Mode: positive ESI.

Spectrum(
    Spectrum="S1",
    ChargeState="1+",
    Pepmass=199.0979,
    ions=[(43.053, 5, "C3H7+"), (83.048, 6, "C5H7O+"), (111.043, 57, "C6H7O2+ (loss of C4H8O2)"), (139.038, 100, "C7H7O3+ (loss of C3H8O)"), (139.079, 2), (157.049, 56, "C7H9O4+ (loss of C3H6)"), (199.094, 7, "precursor")]
)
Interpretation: Ion formula C10H15O4+; adduct and structure open. Estimated probability 0.99. tR 3.9 min.

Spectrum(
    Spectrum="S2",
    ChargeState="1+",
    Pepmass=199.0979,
    ions=[(41.039, 15, "C3H5+"), (43.017, 7, "C2H3O+"), (53.037, 25, "C4H5+"), (54.947, 9), (55.054, 100, "C4H7+"), (65.038, 51, "C5H5+"), (69.033, 23, "C4H5O+"), (72.985, 23), (83.049, 28, "C5H7O+"), (91.065, 3), (111.043, 69, "C6H7O2+ (loss of C4H8O2)"), (112.057, 5), (139.037, 7, "C7H7O3+ (loss of C3H8O)")]
)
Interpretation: Ion formula C10H15O4+; adduct and structure open. Estimated probability 1.00. tR 3.9 min.

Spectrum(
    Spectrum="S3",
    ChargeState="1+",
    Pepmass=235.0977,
    ions=[(143.034, 13, "C6H7O4+ (loss of C7H8)"), (153.054, 5, "C8H9O3+ (loss of C5H6O)"), (158.072, 11, "C11H10O+•"), (161.095, 20, "C11H13O+ (loss of C2H2O3)"), (185.042, 21), (187.072, 11), (217.085, 100, "C13H13O3+ (loss of H2O)"), (217.238, 4), (229.091, 4), (235.096, 71, "precursor")]
)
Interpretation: C13H15O4+; most likely C13H14O4 as [M+H]+. No structure assigned. Estimated probability 0.71. tR 3.9 min.

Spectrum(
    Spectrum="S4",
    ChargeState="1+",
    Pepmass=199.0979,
    ions=[(43.018, 21, "C2H3O+"), (43.054, 7, "C3H7+"), (55.053, 44, "C4H7+"), (65.037, 4), (67.053, 11), (69.033, 37, "C4H5O+"), (71.048, 19, "C4H7O+"), (83.013, 8, "C4H3O2+"), (83.048, 40, "C5H7O+"), (85.028, 5, "C4H5O2+"), (111.043, 88, "C6H7O2+ (loss of C4H8O2)"), (111.853, 3), (111.904, 3), (116.976, 6), (127.036, 11), (139.038, 100, "C7H7O3+ (loss of C3H8O)"), (139.131, 7), (153.050, 2), (157.049, 12, "C7H9O4+ (loss of C3H6)")]
)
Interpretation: Ion formula C10H15O4+; adduct and structure open. Estimated probability 1.00. tR 3.9 min.

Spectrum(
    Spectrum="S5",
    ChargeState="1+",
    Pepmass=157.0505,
    ions=[(41.038, 11, "C3H5+"), (43.018, 13, "C2H3O+"), (60.983, 11), (65.038, 16, "C5H5+ (loss of C2H4O4)"), (70.937, 2), (72.985, 6), (83.013, 16, "C4H3O2+ (loss of C3H6O2)"), (83.048, 9, "C5H7O+ (loss of C2H2O3)"), (93.031, 9), (111.043, 100, "C6H7O2+ (loss of CH2O2)"), (114.996, 10), (139.026, 12)]
)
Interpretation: Ion formula C7H9O4+; adduct and structure open. Estimated probability 1.00. tR 3.9 min.

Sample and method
Source: Aspergillus parvulus
Acquired on: 6545 Q-TOF LC/MS
Setting: agar plate screening
Medium: malt extract autolysate agar
Strain: IBT 22039
Title: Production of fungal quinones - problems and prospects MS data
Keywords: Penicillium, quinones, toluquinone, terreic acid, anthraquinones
